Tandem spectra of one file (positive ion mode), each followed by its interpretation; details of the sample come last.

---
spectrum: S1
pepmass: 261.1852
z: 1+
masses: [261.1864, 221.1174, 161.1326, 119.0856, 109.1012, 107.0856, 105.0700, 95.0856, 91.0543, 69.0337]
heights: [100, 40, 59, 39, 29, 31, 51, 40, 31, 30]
Ion formula C17H25O2+; adduct and structure open. Eluted at 298 s.
Annotated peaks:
- 69.0337: C4H5O+
- 91.0543: C7H7+
- 95.0856: C7H11+
- 105.0700: C8H9+
- 107.0856: C8H11+
- 109.1012: C8H13+
- 119.0856: C9H11+
- 161.1326: C12H17+
- 261.1864: C17H25O2+ precursor

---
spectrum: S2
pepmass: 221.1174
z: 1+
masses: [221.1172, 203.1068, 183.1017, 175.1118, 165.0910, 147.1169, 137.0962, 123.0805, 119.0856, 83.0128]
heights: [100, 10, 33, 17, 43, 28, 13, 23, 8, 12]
Ion formula C13H17O3+; adduct and structure open. Eluted at 296 s.
Annotated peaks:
- 83.0128: C4H3O2+
- 119.0856: C9H11+
- 123.0805: C8H11O+
- 137.0962: C9H13O+
- 147.1169: C11H15+
- 165.0910: C10H13O2+
- 175.1118: C12H15O+
- 183.1017: C10H15O3+
- 203.1068: C13H15O2+
- 221.1172: C13H17O3+ precursor

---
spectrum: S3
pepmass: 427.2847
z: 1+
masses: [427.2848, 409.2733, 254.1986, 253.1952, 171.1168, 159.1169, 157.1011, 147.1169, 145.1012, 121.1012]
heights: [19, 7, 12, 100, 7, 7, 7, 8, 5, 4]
Ion formula C27H39O4+; adduct and structure open. Eluted at 299 s.
Annotated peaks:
- 121.1012: C9H13+
- 145.1012: C11H13+
- 147.1169: C11H15+
- 157.1011: C12H13+
- 159.1169: C12H15+
- 171.1168: C13H15+
- 253.1952: C19H25+
- 409.2733: C27H37O3+
- 427.2848: C27H39O4+ precursor

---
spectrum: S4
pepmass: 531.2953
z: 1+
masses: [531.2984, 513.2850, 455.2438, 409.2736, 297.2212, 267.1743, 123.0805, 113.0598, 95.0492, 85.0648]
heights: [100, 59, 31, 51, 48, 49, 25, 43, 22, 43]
Level 4: C30H43O8+. Eluted at 302 s.
Annotated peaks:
- 85.0648: C5H9O+
- 95.0492: C6H7O+
- 113.0598: C6H9O2+
- 123.0805: C8H11O+
- 267.1743: C19H23O+
- 297.2212: C21H29O+
- 409.2736: C27H37O3+
- 455.2438: C27H35O6+
- 513.2850: C30H41O7+
- 531.2984: C30H43O8+ precursor

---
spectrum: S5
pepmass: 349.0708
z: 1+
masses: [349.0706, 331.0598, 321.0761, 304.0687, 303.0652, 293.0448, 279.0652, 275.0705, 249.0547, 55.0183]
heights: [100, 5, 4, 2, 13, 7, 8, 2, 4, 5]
Likely formula C20H12O6 ([M+H]+, ion C20H13O6+). Eluted at 298 s.
Possible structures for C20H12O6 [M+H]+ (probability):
- 0.20 Hortein, O=C1CCC(=O)c2c1c(O)c(O)c1c2-c2ccc(O)c3c(O)ccc-1c23
- 0.80 something else
Annotated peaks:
- 55.0183: C3H3O+
- 249.0547: C16H9O3+
- 275.0705: C18H11O3+
- 279.0652: C17H11O4+
- 293.0448: C17H9O5+
- 303.0652: C19H11O4+
- 321.0761: C19H13O5+
- 331.0598: C20H11O5+
- 349.0706: C20H13O6+ precursor

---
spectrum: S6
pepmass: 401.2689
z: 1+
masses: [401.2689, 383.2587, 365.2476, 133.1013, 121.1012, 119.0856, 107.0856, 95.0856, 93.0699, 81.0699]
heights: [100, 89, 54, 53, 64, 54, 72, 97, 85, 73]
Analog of terpestacin (CC1=CCC2(C)C(=O)C(=O)C(=C(C)CO)C2CCC(C)C(O)CCC(C)=CCC1); mass difference -2.0157, -H2. So [M+H]+ of C25H36O4. Reads as two fewer hydrogens (one more ring or double bond). The formula is firmer than the structure. Eluted at 297 s.
Annotated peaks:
- 81.0699: C6H9+
- 93.0699: C7H9+
- 95.0856: C7H11+
- 107.0856: C8H11+
- 119.0856: C9H11+
- 121.1012: C9H13+
- 133.1013: C10H13+
- 365.2476: C25H33O2+
- 383.2587: C25H35O3+
- 401.2689: C25H37O4+ precursor

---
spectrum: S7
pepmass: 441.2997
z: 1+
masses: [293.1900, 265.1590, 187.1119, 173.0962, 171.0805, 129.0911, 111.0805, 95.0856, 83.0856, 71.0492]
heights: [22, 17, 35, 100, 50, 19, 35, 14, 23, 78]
Ion formula C28H41O4+; adduct and structure open. Eluted at 291 s.
Annotated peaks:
- 71.0492: C4H7O+
- 83.0856: C6H11+
- 95.0856: C7H11+
- 111.0805: C7H11O+
- 129.0911: C7H13O2+
- 171.0805: C12H11O+
- 173.0962: C12H13O+
- 187.1119: C13H15O+
- 265.1590: C19H21O+
- 293.1900: C21H25O+

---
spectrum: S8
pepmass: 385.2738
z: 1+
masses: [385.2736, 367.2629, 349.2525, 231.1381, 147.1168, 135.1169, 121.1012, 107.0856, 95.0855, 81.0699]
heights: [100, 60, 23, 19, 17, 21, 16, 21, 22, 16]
Ion formula C25H37O3+; adduct and structure open. Eluted at 293 s.
Annotated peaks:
- 81.0699: C6H9+
- 95.0855: C7H11+
- 107.0856: C8H11+
- 121.1012: C9H13+
- 135.1169: C10H15+
- 147.1168: C11H15+
- 231.1381: C15H19O2+
- 349.2525: C25H33O+
- 367.2629: C25H35O2+
- 385.2736: C25H37O3+ precursor

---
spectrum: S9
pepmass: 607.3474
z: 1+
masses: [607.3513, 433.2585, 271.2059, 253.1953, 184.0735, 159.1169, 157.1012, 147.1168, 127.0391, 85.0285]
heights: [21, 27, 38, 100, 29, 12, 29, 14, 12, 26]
Ion formula C33H51O10+; adduct and structure open. Eluted at 301 s.
Annotated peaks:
- 85.0285: C4H5O2+
- 127.0391: C6H7O3+
- 147.1168: C11H15+
- 157.1012: C12H13+
- 159.1169: C12H15+
- 184.0735: C9H12O4+•
- 253.1953: C19H25+
- 271.2059: C19H27O+
- 433.2585: C25H37O6+
- 607.3513: C33H51O10+ precursor

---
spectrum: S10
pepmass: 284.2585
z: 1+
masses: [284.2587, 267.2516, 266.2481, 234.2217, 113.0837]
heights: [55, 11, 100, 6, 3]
Likely formula C17H33NO2 ([M+H]+, ion C17H34NO2+). Eluted at 302 s.
Annotated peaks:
- 234.2217: C16H28N+
- 266.2481: C17H32NO+
- 284.2587: C17H34NO2+ precursor

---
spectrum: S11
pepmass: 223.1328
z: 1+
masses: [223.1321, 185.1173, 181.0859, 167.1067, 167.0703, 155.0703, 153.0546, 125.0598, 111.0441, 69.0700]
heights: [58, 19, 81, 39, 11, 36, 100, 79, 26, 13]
Ion formula C13H19O3+; adduct and structure open. Eluted at 290 s.
Annotated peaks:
- 69.0700: C5H9+
- 111.0441: C6H7O2+
- 125.0598: C7H9O2+
- 153.0546: C8H9O3+
- 155.0703: C8H11O3+
- 167.0703: C9H11O3+
- 167.1067: C10H15O2+
- 181.0859: C10H13O3+
- 185.1173: C10H17O3+
- 223.1321: C13H19O3+ precursor

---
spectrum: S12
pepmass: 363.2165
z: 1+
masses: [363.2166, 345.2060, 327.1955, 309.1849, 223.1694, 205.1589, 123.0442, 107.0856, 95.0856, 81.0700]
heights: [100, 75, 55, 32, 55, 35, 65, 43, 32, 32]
Ion formula C21H31O5+; adduct and structure open. Eluted at 283 s.
Annotated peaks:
- 81.0700: C6H9+
- 95.0856: C7H11+
- 107.0856: C8H11+
- 123.0442: C7H7O2+
- 205.1589: C14H21O+
- 223.1694: C14H23O2+
- 309.1849: C21H25O2+
- 327.1955: C21H27O3+
- 345.2060: C21H29O4+
- 363.2166: C21H31O5+ precursor

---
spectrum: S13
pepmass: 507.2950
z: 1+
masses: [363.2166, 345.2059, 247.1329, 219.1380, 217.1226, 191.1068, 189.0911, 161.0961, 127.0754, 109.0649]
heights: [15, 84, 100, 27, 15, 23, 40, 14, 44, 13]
Ion formula C28H43O8+; adduct and structure open. Eluted at 283 s.
Annotated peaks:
- 109.0649: C7H9O+
- 127.0754: C7H11O2+
- 161.0961: C11H13O+
- 189.0911: C12H13O2+
- 191.1068: C12H15O2+
- 217.1226: C14H17O2+
- 219.1380: C14H19O2+
- 247.1329: C15H19O3+
- 345.2059: C21H29O4+
- 363.2166: C21H31O5+

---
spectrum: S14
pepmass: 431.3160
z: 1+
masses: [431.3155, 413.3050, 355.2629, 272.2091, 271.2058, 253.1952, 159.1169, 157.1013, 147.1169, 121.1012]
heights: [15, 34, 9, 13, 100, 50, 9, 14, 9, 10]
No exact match. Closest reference: diosgenin, CC1CCC2(OC1)OC1CC3C4CC=C5CC(O)CCC5(C)C4CCC3(C)C1C2C ([M+H]+ 415.3207), shifted by +15.9949 (+O). Ion C27H43O4+, neutral C27H42O4. Likely change: an extra oxygen (hydroxylated or oxidized form). Treat the relationship as a lead only. Eluted at 302 s.
Annotated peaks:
- 121.1012: C9H13+
- 147.1169: C11H15+
- 157.1013: C12H13+
- 159.1169: C12H15+
- 253.1952: C19H25+
- 271.2058: C19H27O+
- 431.3155: C27H43O4+ precursor

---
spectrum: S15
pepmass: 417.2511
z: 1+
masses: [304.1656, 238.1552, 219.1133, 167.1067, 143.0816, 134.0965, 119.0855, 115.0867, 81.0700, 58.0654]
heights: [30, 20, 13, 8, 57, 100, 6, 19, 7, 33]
Likely formula C22H32N4O4 ([M+H]+, ion C22H33N4O4+). Class: Carboxylic acids and derivatives. Eluted at 287 s.
Annotated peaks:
- 58.0654: C3H8N+
- 81.0700: C6H9+
- 115.0867: C5H11N2O+
- 119.0855: C9H11+
- 134.0965: C9H12N+
- 143.0816: C6H11N2O2+
- 167.1067: C10H15O2+
- 219.1133: C12H15N2O2+
- 238.1552: C12H20N3O2+
- 304.1656: C16H22N3O3+

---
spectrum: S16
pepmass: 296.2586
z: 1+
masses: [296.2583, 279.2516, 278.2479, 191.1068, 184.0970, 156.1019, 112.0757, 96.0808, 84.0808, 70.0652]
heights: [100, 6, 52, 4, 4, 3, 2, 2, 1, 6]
Ion formula C18H34NO2+; adduct and structure open. Eluted at 297 s.
Annotated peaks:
- 70.0652: C4H8N+
- 112.0757: C6H10NO+
- 156.1019: C8H14NO2+
- 278.2479: C18H32NO+
- 296.2583: C18H34NO2+ precursor

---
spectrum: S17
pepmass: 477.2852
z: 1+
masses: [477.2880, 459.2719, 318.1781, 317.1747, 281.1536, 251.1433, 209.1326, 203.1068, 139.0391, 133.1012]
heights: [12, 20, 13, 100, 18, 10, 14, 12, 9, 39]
Likely formula C27H40O7 ([M+H]+, ion C27H41O7+). Eluted at 287 s.
Annotated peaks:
- 133.1012: C10H13+
- 139.0391: C7H7O3+
- 203.1068: C13H15O2+
- 209.1326: C16H17+
- 251.1433: C18H19O+
- 317.1747: C19H25O4+
- 477.2880: C27H41O7+ precursor

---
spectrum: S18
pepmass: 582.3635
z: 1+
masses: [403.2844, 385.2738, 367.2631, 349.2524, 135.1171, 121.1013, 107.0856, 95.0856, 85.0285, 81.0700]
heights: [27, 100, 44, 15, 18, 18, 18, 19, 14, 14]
Likely formula C31H48O9 ([M+NH4]+, ion C31H52NO9+). Eluted at 295 s.
Annotated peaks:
- 81.0700: C6H9+
- 85.0285: C4H5O2+
- 95.0856: C7H11+
- 107.0856: C8H11+
- 121.1013: C9H13+
- 135.1171: C10H15+
- 385.2738: C25H37O3+
- 403.2844: C25H39O4+

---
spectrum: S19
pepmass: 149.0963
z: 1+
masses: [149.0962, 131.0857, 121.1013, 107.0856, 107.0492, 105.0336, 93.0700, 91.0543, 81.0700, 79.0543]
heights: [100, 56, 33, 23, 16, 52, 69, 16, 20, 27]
Ion formula C10H13O+; adduct and structure open. Eluted at 300 s.
Annotated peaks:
- 79.0543: C6H7+
- 81.0700: C6H9+
- 91.0543: C7H7+
- 93.0700: C7H9+
- 105.0336: C7H5O+
- 107.0492: C7H7O+
- 107.0856: C8H11+
- 121.1013: C9H13+
- 131.0857: C10H11+
- 149.0962: C10H13O+ precursor

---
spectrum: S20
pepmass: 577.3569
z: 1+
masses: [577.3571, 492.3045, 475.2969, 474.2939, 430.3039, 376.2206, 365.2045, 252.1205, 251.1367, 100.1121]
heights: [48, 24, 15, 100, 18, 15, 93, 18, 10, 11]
Likely formula C28H50N4O7 ([M+Na]+, ion C28H50N4NaO7+). Eluted at 289 s.
Annotated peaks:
- 100.1121: C6H14N+
- 251.1367: C11H20N2NaO3+
- 252.1205: C11H19NNaO4+
- 376.2206: C18H31N3NaO4+
- 430.3039: C23H41N3NaO3+
- 474.2939: C24H41N3NaO5+
- 492.3045: C24H43N3NaO6+
- 577.3571: C28H50N4NaO7+ precursor

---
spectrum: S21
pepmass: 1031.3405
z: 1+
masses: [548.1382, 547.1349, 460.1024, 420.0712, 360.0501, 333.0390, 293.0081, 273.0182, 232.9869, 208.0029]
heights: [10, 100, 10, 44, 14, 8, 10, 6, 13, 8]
Unknown. Eluted at 282 s.

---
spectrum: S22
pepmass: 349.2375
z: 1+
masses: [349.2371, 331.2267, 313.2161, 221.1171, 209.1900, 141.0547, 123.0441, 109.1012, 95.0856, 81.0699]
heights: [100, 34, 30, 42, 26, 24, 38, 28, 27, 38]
Ion formula C21H33O4+; adduct and structure open. Eluted at 289 s.
Annotated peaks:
- 81.0699: C6H9+
- 95.0856: C7H11+
- 109.1012: C8H13+
- 123.0441: C7H7O2+
- 141.0547: C7H9O3+
- 209.1900: C14H25O+
- 221.1171: C13H17O3+
- 313.2161: C21H29O2+
- 331.2267: C21H31O3+
- 349.2371: C21H33O4+ precursor

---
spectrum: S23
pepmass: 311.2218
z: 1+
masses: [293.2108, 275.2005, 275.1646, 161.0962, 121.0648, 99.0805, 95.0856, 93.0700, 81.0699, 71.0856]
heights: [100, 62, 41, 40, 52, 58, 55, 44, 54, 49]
Ion formula C18H31O4+; adduct and structure open. Eluted at 293 s.
Annotated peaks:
- 71.0856: C5H11+
- 81.0699: C6H9+
- 93.0700: C7H9+
- 95.0856: C7H11+
- 99.0805: C6H11O+
- 121.0648: C8H9O+
- 161.0962: C11H13O+
- 275.2005: C18H27O2+
- 293.2108: C18H29O3+

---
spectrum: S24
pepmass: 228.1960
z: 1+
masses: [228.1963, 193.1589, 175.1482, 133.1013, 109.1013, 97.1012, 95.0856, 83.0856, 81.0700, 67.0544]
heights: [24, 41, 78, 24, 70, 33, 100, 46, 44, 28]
Ion formula C13H26NO2+; adduct and structure open. Eluted at 291 s.
Annotated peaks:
- 67.0544: C5H7+
- 81.0700: C6H9+
- 83.0856: C6H11+
- 95.0856: C7H11+
- 97.1012: C7H13+
- 109.1013: C8H13+
- 133.1013: C10H13+
- 175.1482: C13H19+
- 193.1589: C13H21O+
- 228.1963: C13H26NO2+ precursor

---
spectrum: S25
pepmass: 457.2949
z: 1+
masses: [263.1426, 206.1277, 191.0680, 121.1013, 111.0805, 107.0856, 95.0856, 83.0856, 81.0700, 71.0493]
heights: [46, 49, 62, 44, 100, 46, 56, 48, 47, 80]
Ion formula C28H41O5+; adduct and structure open. Eluted at 285 s.
Annotated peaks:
- 71.0493: C4H7O+
- 81.0700: C6H9+
- 83.0856: C6H11+
- 95.0856: C7H11+
- 107.0856: C8H11+
- 111.0805: C7H11O+
- 121.1013: C9H13+

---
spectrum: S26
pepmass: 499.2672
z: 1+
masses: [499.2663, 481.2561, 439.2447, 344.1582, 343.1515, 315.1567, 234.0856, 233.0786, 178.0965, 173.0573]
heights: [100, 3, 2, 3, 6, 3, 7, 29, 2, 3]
Likely formula C27H40O7 ([M+Na]+, ion C27H40NaO7+). Eluted at 296 s.
Possible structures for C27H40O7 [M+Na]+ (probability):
- 0.13 asnovolin I, COC(=O)CCC1(C)C(C(C)(C)O)CCC(C)C12CC1(C)C(C)=C(C(=O)OC)C(=O)C(C)=C1O2
- 0.87 something else
Annotated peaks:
- 173.0573: C9H10NaO2+
- 233.0786: C11H14NaO4+
- 234.0856: C11H15NaO4+•
- 315.1567: C17H24NaO4+
- 343.1515: C18H24NaO5+
- 439.2447: C25H36NaO5+
- 481.2561: C27H38NaO6+
- 499.2663: C27H40NaO7+ precursor

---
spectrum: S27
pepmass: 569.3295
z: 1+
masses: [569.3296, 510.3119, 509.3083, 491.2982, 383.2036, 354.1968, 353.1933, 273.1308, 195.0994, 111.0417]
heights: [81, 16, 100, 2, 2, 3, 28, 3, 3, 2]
Likely formula C28H50O10 ([M+Na]+, ion C28H50NaO10+). Eluted at 301 s.
Possible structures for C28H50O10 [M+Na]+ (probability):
- 0.18 Cosmosporaside H, CC(=O)OC(CC(O)C(C)(O)CCC=C(C)C)C(C)=CCOC(C(O)CO)C(O)C(CO)OCC=C(C)C
- 0.82 something else
Annotated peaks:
- 353.1933: C17H30NaO6+
- 509.3083: C26H46NaO8+
- 569.3296: C28H50NaO10+ precursor

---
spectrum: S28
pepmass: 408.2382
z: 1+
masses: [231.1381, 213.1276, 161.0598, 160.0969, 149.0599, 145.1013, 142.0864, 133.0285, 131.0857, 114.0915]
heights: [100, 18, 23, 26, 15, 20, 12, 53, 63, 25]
Likely formula C22H33NO6 ([M+H]+, ion C22H34NO6+). Eluted at 300 s.
Possible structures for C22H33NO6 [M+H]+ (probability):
- 0.47 Berkedrimane B, CC(=O)NC(C(=O)OC1CCC(C)(C)C2CC=C3C(=O)OCC3(O)C12C)C(C)C
- 0.08 Minioluteumide D, CC(=O)NC(C(=O)OC1CCC(C)(C)C2CC(O)C3=C(COC3=O)C12C)C(C)C
- 0.45 something else
Annotated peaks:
- 114.0915: C6H12NO+
- 131.0857: C10H11+
- 133.0285: C8H5O2+
- 142.0864: C7H12NO2+
- 145.1013: C11H13+
- 149.0599: C9H9O2+
- 160.0969: C7H14NO3+
- 161.0598: C10H9O2+
- 213.1276: C15H17O+
- 231.1381: C15H19O2+

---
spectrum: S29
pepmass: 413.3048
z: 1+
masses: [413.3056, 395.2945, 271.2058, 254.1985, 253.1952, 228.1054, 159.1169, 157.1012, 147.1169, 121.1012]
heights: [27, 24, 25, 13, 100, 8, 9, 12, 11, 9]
Level 3: related to the [M+H-H2O]+ ion of diosgenin, CC1CCC2(OC1)OC1CC3C4CC=C5CC(O)CCC5(C)C4CCC3(C)C1C2C, with +O (+15.9949 Da). Ion formula C27H41O3+. Treat the relationship as a lead only. Eluted at 288 s.
Annotated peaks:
- 121.1012: C9H13+
- 147.1169: C11H15+
- 157.1012: C12H13+
- 159.1169: C12H15+
- 253.1952: C19H25+
- 271.2058: C19H27O+
- 395.2945: C27H39O2+
- 413.3056: C27H41O3+ precursor

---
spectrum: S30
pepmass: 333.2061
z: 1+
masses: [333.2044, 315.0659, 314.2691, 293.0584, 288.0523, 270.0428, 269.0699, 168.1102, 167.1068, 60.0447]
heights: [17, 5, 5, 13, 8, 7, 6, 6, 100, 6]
Ion formula C20H29O4+; adduct and structure open. Eluted at 288 s.
Annotated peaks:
- 167.1068: C10H15O2+
- 333.2044: C20H29O4+ precursor

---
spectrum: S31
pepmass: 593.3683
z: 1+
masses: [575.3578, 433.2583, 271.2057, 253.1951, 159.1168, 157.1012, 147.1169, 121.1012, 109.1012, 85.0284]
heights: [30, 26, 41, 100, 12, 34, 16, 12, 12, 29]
Ion formula C33H53O9+; adduct and structure open. Eluted at 303 s.
Annotated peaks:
- 85.0284: C4H5O2+
- 109.1012: C8H13+
- 121.1012: C9H13+
- 147.1169: C11H15+
- 157.1012: C12H13+
- 159.1168: C12H15+
- 253.1951: C19H25+
- 271.2057: C19H27O+
- 433.2583: C25H37O6+
- 575.3578: C33H51O8+

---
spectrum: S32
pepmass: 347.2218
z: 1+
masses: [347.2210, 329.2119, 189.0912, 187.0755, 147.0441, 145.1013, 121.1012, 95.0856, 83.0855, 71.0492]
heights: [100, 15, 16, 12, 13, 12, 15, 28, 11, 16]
Ion formula C21H31O4+; adduct and structure open. Eluted at 301 s.
Annotated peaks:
- 71.0492: C4H7O+
- 83.0855: C6H11+
- 95.0856: C7H11+
- 121.1012: C9H13+
- 145.1013: C11H13+
- 147.0441: C9H7O2+
- 187.0755: C12H11O2+
- 189.0912: C12H13O2+
- 329.2119: C21H29O3+
- 347.2210: C21H31O4+ precursor

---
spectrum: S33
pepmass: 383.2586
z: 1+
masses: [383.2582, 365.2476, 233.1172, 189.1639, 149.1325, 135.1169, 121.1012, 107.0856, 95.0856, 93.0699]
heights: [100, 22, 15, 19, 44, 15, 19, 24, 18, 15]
Ion formula C25H35O3+; adduct and structure open. Eluted at 300 s.
Annotated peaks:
- 93.0699: C7H9+
- 95.0856: C7H11+
- 107.0856: C8H11+
- 121.1012: C9H13+
- 135.1169: C10H15+
- 149.1325: C11H17+
- 189.1639: C14H21+
- 233.1172: C14H17O3+
- 365.2476: C25H33O2+
- 383.2582: C25H35O3+ precursor

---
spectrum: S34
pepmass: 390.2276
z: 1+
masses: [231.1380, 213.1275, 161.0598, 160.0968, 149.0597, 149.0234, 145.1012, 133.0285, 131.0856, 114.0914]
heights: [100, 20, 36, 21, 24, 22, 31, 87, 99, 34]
Ion formula C22H32NO5+; adduct and structure open. Eluted at 300 s.
Annotated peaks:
- 114.0914: C6H12NO+
- 131.0856: C10H11+
- 133.0285: C8H5O2+
- 145.1012: C11H13+
- 149.0234: C8H5O3+
- 149.0597: C9H9O2+
- 160.0968: C7H14NO3+
- 161.0598: C10H9O2+
- 213.1275: C15H17O+
- 231.1380: C15H19O2+

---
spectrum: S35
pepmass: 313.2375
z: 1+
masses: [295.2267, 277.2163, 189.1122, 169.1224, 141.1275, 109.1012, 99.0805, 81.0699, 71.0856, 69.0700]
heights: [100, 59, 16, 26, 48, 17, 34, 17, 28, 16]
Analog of FA 18:2;O; mass difference +15.9949, +O. That gives C18H32O4 ([M+H]+). The scaffold is a hypothesis. Eluted at 301 s.
Annotated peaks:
- 69.0700: C5H9+
- 71.0856: C5H11+
- 81.0699: C6H9+
- 99.0805: C6H11O+
- 109.1012: C8H13+
- 169.1224: C10H17O2+
- 277.2163: C18H29O2+
- 295.2267: C18H31O3+

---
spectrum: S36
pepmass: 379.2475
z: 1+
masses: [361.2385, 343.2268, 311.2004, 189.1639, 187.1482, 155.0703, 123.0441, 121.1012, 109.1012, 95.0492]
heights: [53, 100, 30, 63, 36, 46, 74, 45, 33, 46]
Ion formula C22H35O5+; adduct and structure open. Eluted at 286 s.
Annotated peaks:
- 95.0492: C6H7O+
- 109.1012: C8H13+
- 121.1012: C9H13+
- 123.0441: C7H7O2+
- 155.0703: C8H11O3+
- 187.1482: C14H19+
- 189.1639: C14H21+
- 311.2004: C21H27O2+
- 343.2268: C22H31O3+
- 361.2385: C22H33O4+

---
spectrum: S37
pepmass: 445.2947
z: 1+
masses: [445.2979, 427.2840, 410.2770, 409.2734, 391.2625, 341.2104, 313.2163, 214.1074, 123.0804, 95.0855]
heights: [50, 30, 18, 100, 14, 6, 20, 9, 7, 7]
Ion formula C27H41O5+; adduct and structure open. Eluted at 284 s.
Annotated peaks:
- 95.0855: C7H11+
- 123.0804: C8H11O+
- 313.2163: C21H29O2+
- 341.2104: C22H29O3+
- 391.2625: C27H35O2+
- 409.2734: C27H37O3+
- 427.2840: C27H39O4+
- 445.2979: C27H41O5+ precursor

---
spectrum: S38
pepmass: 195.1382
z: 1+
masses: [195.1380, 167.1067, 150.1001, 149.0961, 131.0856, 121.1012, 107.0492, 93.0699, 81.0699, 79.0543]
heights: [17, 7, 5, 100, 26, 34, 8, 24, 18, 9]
Likely formula C12H18O2 ([M+H]+, ion C12H19O2+). Eluted at 299 s.
Annotated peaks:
- 79.0543: C6H7+
- 81.0699: C6H9+
- 93.0699: C7H9+
- 107.0492: C7H7O+
- 121.1012: C9H13+
- 131.0856: C10H11+
- 149.0961: C10H13O+
- 167.1067: C10H15O2+
- 195.1380: C12H19O2+ precursor

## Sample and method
Organism or sample type: Alternaria
Instrument: Q Exactive
Extract: ethyl acetate
Material: fungal culture extract
Method: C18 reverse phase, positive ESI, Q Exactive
Time: 3 weeks
Dataset: Chemical and Genetic Fungal Diversity
